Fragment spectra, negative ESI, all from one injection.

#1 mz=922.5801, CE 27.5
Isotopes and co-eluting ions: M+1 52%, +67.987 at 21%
# DOMINANT
112.9872 [C2H2NaO4-]
# MINOR
91.9782, 91.9722
# TRACE
631.4495, 339.8577, 303.2293, 277.7032, 174.0405, 85.8688
Annotation: Ion formula C48H86NNaO12P-; adduct and structure open. Another ion of the same compound would help confirm this. Retention 10.8 min.

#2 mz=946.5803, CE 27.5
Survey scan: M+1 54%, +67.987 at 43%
# DOMINANT
112.9872 [C2H2NaO4-]
# TRACE
430.5099, 400.8596, 337.6646, 91.9774, 91.9725
Annotation: Ion formula C50H86NNaO12P-; adduct and structure open. Another ion of the same compound would help confirm this. Retention 10.3 min.

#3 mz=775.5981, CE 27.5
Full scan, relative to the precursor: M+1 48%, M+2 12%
# DOMINANT
715.5765 [C40H80N2O6P- (loss of C2H4O2)]
# MAJOR
168.0441 [C4H11NO4P-]
# MINOR
78.9593 [O3P-]
# TRACE
91.9767
Annotation: SM 36:1;O2, C41H83N2O6P, [M+HCOO]-; sphingomyelin by its class-specific fragments. Retention 10.5 min.

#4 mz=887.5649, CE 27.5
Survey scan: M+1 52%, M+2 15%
# DOMINANT
887.5663 [C47H84O13P- precursor], 305.2488 [C20H33O2-], 283.2645 [C18H35O2-], 241.0125 [C6H10O8P-]
# MAJOR
581.3110 [C27H50O11P-], 419.2563 [C21H40O6P-]
# MINOR
603.2974 [C29H48O11P-], 297.0377, 259.0229 [C6H12O9P-], 223.0021 [C6H8O7P-], 152.9970 [C3H6O5P-], 91.9749, 78.9592 [O3P-]
# TRACE
599.3160
Annotation: phosphatidylinositol; PI 18:0_20:3; C47H85O13P; [M-H]-. Retention 10.4 min.

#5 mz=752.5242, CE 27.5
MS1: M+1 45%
# DOMINANT
303.2331 [C20H31O2-]
# MAJOR
269.2493 [C17H33O2-]
# MINOR
622.4237 [C35H61NO6P-], 259.2434 [C19H31-], 179.0687, 102.1096, 100.0546, 91.9778, 91.9720, 64.0740
Annotation: Ion C42H75NO8P-, likely [M-H]- of C42H76NO8P; structure open. Class: Glycerophospholipids. Retention 10.4 min.

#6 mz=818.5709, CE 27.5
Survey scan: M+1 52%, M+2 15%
# DOMINANT
327.2332, 283.2648 [C18H35O2-]
# MAJOR
283.2415
# MINOR
508.3418, 281.2477 [C18H33O2-], 229.1965 [C17H25-], 224.0706 [C7H15NO5P-], 168.0440 [C4H11NO4P-], 91.9747, 59.0137 [C2H3O2-]
# TRACE
279.2342, 249.1868, 135.1192, 78.9595 [O3P-]
Annotation: Ion C47H81NO8P-, likely [M-H]- of C47H82NO8P; structure open. Class: Glycerophospholipids. Retention 10.5 min.
Chance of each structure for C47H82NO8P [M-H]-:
- 30% CCC=CCC=CCC=CCC=CCC=CCC=CCCC(=O)OC(COC(=O)CCCCCCCCCCCCCCCCC)COP(=O)(O)OCCN(C)C
- 18% CCC=CCC=CCC=CCC=CCC=CCC=CCCC(=O)OCC(COP(=O)(O)OCCN(C)C)OC(=O)CCCCCCCCCCCCCCCCC
- 52% other

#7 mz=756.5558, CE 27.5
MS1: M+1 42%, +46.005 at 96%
# DOMINANT
279.2330 [C18H31O2-]
# MAJOR
269.2487 [C17H33O2-]
# MINOR
91.9748
# TRACE
494.3258, 224.0708, 168.0445
Annotation: Ion C42H79NO8P-, likely [M-H]- of C42H80NO8P; structure open. Class: Glycerophospholipids. Retention 10.2 min.

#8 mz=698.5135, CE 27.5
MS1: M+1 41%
# DOMINANT
279.2331 [C18H31O2-]
# MINOR
436.2838 [C21H43NO6P-], 255.2331 [C16H31O2-]
# TRACE
418.2724, 140.0129, 91.9727
Annotation: Ion C39H73NO7P-, likely [M-H]- of C39H74NO7P; structure open. Class: Glycerophospholipids. Retention 10.6 min.

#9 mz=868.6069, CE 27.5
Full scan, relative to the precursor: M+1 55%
# DOMINANT
303.2332 [C20H31O2-]
# MAJOR
283.2644 [C18H35O2-]
# MINOR
794.5685 [C45H81NO8P- (loss of C3H6O2)], 508.3407 [C25H51NO7P-], 259.2432 [C19H31-], 91.9751
# TRACE
831.0217, 303.1825, 279.2332, 224.0693, 168.0441 [C4H11NO4P-]
Annotation: Fragments are those of a phosphatidylcholine. Mass fits PC 18:0_20:4, C46H84NO8P, as [M+CH3COO]-. Retention 10.8 min.

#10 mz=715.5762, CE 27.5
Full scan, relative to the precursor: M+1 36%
# DOMINANT
715.5753 [C40H80N2O6P- precursor], 168.0441 [C4H11NO4P-]
# MAJOR
78.9594 [O3P-]
# MINOR
91.9779
# TRACE
584.1649, 482.0048, 126.9351, 72.9259, 60.9910, 50.9415
Annotation: Ion formula C40H80N2O6P-; adduct and structure open. Another ion of the same compound would help confirm this. Retention 10.5 min.

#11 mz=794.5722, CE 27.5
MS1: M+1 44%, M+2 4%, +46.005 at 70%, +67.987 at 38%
# DOMINANT
331.2643 [C22H35O2-]
# MAJOR
303.2341 [C20H31O2-], 255.2341 [C16H31O2-], 91.9729
# MINOR
750.8148, 592.3290, 321.9457, 305.2493 [C20H33O2-], 283.2632 [C18H35O2-], 271.9627, 261.9636, 182.9597, 91.9790, 63.0870
Annotation: Ion C45H81NO8P-, likely [M-H]- of C45H82NO8P; structure open. Class: Glycerophospholipids. Retention 10.2 min.
Chance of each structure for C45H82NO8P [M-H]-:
- 14% PE-NMe2(22:4(7Z,10Z,13Z,16Z)/16:0), CCCCCC=CCC=CCC=CCC=CCCCCCC(=O)OCC(COP(=O)(O)OCCN(C)C)OC(=O)CCCCCCCCCCCCCCC
- 14% PE-NMe2(16:0/22:4(7Z,10Z,13Z,16Z)), CCCCCC=CCC=CCC=CCC=CCCCCCC(=O)OC(COC(=O)CCCCCCCCCCCCCCC)COP(=O)(O)OCCN(C)C
- 4% PE-NMe2(18:1(11Z)/20:3(8Z,11Z,14Z)), CCCCCC=CCC=CCC=CCCCCCCC(=O)OC(COC(=O)CCCCCCCCCC=CCCCCCC)COP(=O)(O)OCCN(C)C
- 4% PE-NMe2(20:3(8Z,11Z,14Z)/18:1(9Z)), CCCCCC=CCC=CCC=CCCCCCCC(=O)OCC(COP(=O)(O)OCCN(C)C)OC(=O)CCCCCCCC=CCCCCCCCC
- 64% other

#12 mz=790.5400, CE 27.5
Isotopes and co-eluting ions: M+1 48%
# DOMINANT
327.2332, 283.2647 [C18H35O2-]
# MAJOR
283.2415
# MINOR
480.3076 [C23H47NO7P-], 229.1971 [C17H25-], 196.0395 [C5H11NO5P-], 140.0135, 91.9769, 59.0137 [C2H3O2-]
# TRACE
462.3013, 327.1940, 249.1859, 121.1032, 78.9592
Annotation: Lipid: PE 18:0_22:6 (C45H78NO8P, [M-H]-). Retention 10.9 min.

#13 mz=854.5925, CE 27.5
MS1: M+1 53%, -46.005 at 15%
# DOMINANT
303.2330 [C20H31O2-]
# MAJOR
283.2642 [C18H35O2-]
# MINOR
794.5629, 508.3409 [C25H51NO7P-], 259.2423 [C19H31-]
# TRACE
331.2643 [C22H35O2-], 255.2342, 224.0703, 168.0444 [C4H11NO4P-], 91.9773
Annotation: Ion formula C47H85NO10P-; adduct and structure open. Class: Glycerophospholipids. Retention 10.6 min.

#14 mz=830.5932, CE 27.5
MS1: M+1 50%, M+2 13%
# DOMINANT
281.2488 [C18H33O2-]
# MAJOR
307.2646 [C20H35O2-], 279.2331 [C18H31O2-]
# MINOR
770.5693 [C43H81NO8P- (loss of C2H4O2)], 283.2643 [C18H35O2-], 255.2334 [C16H31O2-]
# TRACE
506.3252, 480.3105, 224.0701, 168.0436 [C4H11NO4P-], 91.9767
Annotation: PC 18:1_18:1, C44H84NO8P, [M+HCOO]-; phosphatidylcholine by its class-specific fragments. Retention 10.9 min.

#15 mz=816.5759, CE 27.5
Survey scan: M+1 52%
# DOMINANT
279.2329 [C18H31O2-]
# MAJOR
269.2487 [C17H33O2-]
# MINOR
303.2323 [C20H31O2-], 91.9789, 91.9727
# TRACE
753.7948, 494.3260 [C24H49NO7P-], 329.2506, 280.2384, 270.9326, 168.0447, 69.9911
Annotation: Ion formula probably C44H83NO10P-. Retention 10.5 min.

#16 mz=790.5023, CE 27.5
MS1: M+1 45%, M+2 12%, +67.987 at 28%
# DOMINANT
303.2330
# MINOR
722.5125, 436.2819, 418.2718, 259.2439 [C19H31-], 255.2338 [C16H31O2-], 91.9757
# TRACE
281.2484, 256.2363, 196.0400
Annotation: Lipid PE O-36:5 (C41H74NO7P, [M-H+HCOONa]-); chains and positions are not fixed. Another ion of the same compound would help confirm this. Retention 10.3 min.

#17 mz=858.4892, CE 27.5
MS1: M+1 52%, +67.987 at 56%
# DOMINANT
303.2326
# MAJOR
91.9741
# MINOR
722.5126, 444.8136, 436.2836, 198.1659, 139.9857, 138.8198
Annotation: No annotation. Retention 10.3 min.

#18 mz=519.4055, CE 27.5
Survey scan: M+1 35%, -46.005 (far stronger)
# DOMINANT
473.4008 [C31H53O3- (loss of CH2O2)]
# MAJOR
91.9732
# MINOR
352.0902, 346.3194, 313.8017, 127.1133 [C8H15O-], 100.8544, 99.9097, 96.0257, 75.0155, 71.9190
Annotation: Ion formula C32H55O5-; adduct and structure open. Retention 10.3 min.

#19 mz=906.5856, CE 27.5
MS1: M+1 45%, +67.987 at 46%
# DOMINANT
112.9872 [C2H2NaO4-]
# MINOR
478.8713, 343.3125, 91.9750
Annotation: Ion formula C48H86NNaO11P-; adduct and structure open. Another ion of the same compound would help confirm this. Retention 10.2 min.

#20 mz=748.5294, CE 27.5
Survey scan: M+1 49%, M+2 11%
# DOMINANT
303.2331 [C20H31O2-]
# MAJOR
329.2485 [C22H33O2-]
# MINOR
462.3000 [C23H45NO6P-], 444.2878 [C23H43NO5P-], 436.2841 [C21H43NO6P-], 259.2431 [C19H31-]
# TRACE
748.5306 [C43H75NO7P- precursor], 418.2716, 285.2571, 196.0394, 140.0134 [C2H7NO4P-], 91.9730
Annotation: Ion C43H75NO7P-, likely [M-H]- of C43H76NO7P; structure open. Class: Glycerophospholipids. Retention 10.5 min.

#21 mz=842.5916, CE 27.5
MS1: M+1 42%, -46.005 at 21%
# DOMINANT
305.2491 [C20H33O2-]
# MAJOR
269.2491 [C17H33O2-]
# MINOR
492.2359 [C22H39NO9P-], 370.4530, 279.2315, 155.8962, 91.9782, 91.9722
Annotation: Ion formula C46H85NO10P-; adduct and structure open. Class: Glycerophospholipids. Retention 10.8 min.

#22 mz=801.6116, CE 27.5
# DOMINANT
741.5919 [C42H82N2O6P- (loss of C2H4O2)], 280.2363, 279.2330 [C18H31O2-]
# MAJOR
283.2655 [C18H35O2-], 168.0438 [C4H11NO4P-], 91.9746
# MINOR
284.2676, 211.0179 [C9H8O4P-], 202.9065, 182.8338, 78.9596 [O3P-]
# TRACE
68.0677, 60.0855
Annotation: Ion C44H86N2O8P-, likely [M+HCOO]- of C43H85N2O6P; structure open. Retention 10.9 min.

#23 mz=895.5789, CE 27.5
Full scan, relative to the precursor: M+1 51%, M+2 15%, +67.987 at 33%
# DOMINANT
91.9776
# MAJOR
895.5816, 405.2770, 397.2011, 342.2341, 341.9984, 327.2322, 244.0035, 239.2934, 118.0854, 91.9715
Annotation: No confident match or formula. Retention 10.4 min.

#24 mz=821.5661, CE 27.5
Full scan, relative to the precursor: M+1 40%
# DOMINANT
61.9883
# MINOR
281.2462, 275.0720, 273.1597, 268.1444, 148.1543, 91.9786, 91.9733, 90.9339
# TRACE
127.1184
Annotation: Not annotated. Retention 10.7 min.

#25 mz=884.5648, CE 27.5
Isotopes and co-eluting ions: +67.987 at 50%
# DOMINANT
112.9871 [C2H2NaO4-]
# MINOR
303.2308 [C18H32NaO2-], 91.9770
# TRACE
531.0192, 397.9055, 210.0295, 64.0409
Annotation: Ion formula C45H84NNaO12P-; adduct and structure open. Another ion of the same compound would help confirm this. Retention 10.2 min.

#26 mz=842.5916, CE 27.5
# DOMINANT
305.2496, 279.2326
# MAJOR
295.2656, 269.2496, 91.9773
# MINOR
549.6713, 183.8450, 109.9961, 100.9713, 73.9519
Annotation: No annotation. Retention 10.4 min.

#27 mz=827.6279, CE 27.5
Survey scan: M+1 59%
# DOMINANT
767.6065 [C44H84N2O6P- (loss of C2H4O2)]
# MAJOR
168.0441 [C4H11NO4P-]
# MINOR
764.3741, 516.7113, 460.9164, 391.9065, 308.1654, 303.2354 [C20H31O2-], 222.2746, 91.9787, 91.9728, 78.9595 [O3P-], 66.9854
Annotation: [M+HCOO]- of SM 40:3;O2, C45H87N2O6P (rule-based lipid annotation). Retention 10.9 min.

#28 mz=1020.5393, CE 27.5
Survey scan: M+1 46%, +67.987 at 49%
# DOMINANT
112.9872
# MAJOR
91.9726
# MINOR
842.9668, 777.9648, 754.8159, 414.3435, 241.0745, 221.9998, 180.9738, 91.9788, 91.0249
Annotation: No annotation. Retention 10.2 min.

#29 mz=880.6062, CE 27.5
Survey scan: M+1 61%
# DOMINANT
303.2329 [C20H31O2-]
# MAJOR
329.2488 [C22H33O2-], 309.2805 [C20H37O2-]
# MINOR
820.5852 [C47H83NO8P- (loss of C2H4O2)], 534.3553 [C27H53NO7P-], 283.2653 [C18H35O2-], 259.2427 [C19H31-], 168.0444 [C4H11NO4P-]
# TRACE
357.2788, 224.0699, 91.9779
Annotation: [M+HCOO]- of PC 20:1_20:4, C48H86NO8P (rule-based lipid annotation). Retention 10.9 min.

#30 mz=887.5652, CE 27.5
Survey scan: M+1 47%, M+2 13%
# DOMINANT
91.9760
# MAJOR
887.5664 [C47H84O13P- precursor], 305.2480 [C20H33O2-], 283.2649 [C18H35O2-], 241.0126 [C6H10O8P-]
# MINOR
581.3109 [C27H50O11P-], 533.9557, 399.8978, 289.2588, 152.9965 [C3H6O5P-], 70.0724
Annotation: PI 18:0_20:3, C47H85O13P, [M-H]-; phosphatidylinositol by its class-specific fragments. Retention 10.8 min.

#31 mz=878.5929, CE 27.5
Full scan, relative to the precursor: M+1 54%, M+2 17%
# DOMINANT
327.2330, 283.2648 [C18H35O2-]
# MAJOR
283.2415
# MINOR
818.5725 [C47H81NO8P- (loss of C2H4O2)], 508.3424, 229.1964 [C17H25-], 224.0697 [C7H15NO5P-], 168.0439 [C4H11NO4P-]
# TRACE
830.3595, 696.7468, 249.1856, 91.9780, 91.9721, 78.9595
Annotation: [M+HCOO]- of PC 18:0_22:6, C48H84NO8P (rule-based lipid annotation). Retention 10.5 min.

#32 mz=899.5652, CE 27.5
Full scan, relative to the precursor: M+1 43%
# DOMINANT
899.5718 [C48H84O13P- precursor], 303.2337 [C20H31O2-], 297.2792 [C19H37O2-], 241.0133
# MAJOR
433.2726 [C22H42O6P-], 152.9968 [C3H6O5P-], 91.9724
# MINOR
595.3212, 259.2426 [C19H31-], 223.0030, 132.0356, 112.9865, 91.9783, 78.9593 [O3P-]
Annotation: Fragments are those of a phosphatidylinositol. Mass fits PI 19:0_20:4, C48H85O13P, as [M-H]-. Retention 10.7 min.

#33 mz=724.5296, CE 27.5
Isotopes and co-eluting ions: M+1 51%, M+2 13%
# DOMINANT
303.2331 [C20H31O2-], 279.2331 [C18H31O2-]
# MINOR
462.2997 [C23H45NO6P-], 438.2983 [C21H45NO6P-], 420.2893 [C21H43NO5P-], 281.2482 [C18H33O2-], 259.2428 [C19H31-], 91.9782, 91.9715
# TRACE
485.8438, 444.2907, 132.0955
Annotation: Ion C41H75NO7P-, likely [M-H]- of C41H76NO7P; structure open. Retention 10.7 min.

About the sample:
Organism or sample type: Mus musculus
Instrument: Thermo Q Exactive Orbitrap
This injection: medium: control diet; treatment: dimethyl fumarate; material: blood plasma; chromatography: Reversed phase; Thermo Acclaim C30 (150 x 2.1mm,3um)
Study: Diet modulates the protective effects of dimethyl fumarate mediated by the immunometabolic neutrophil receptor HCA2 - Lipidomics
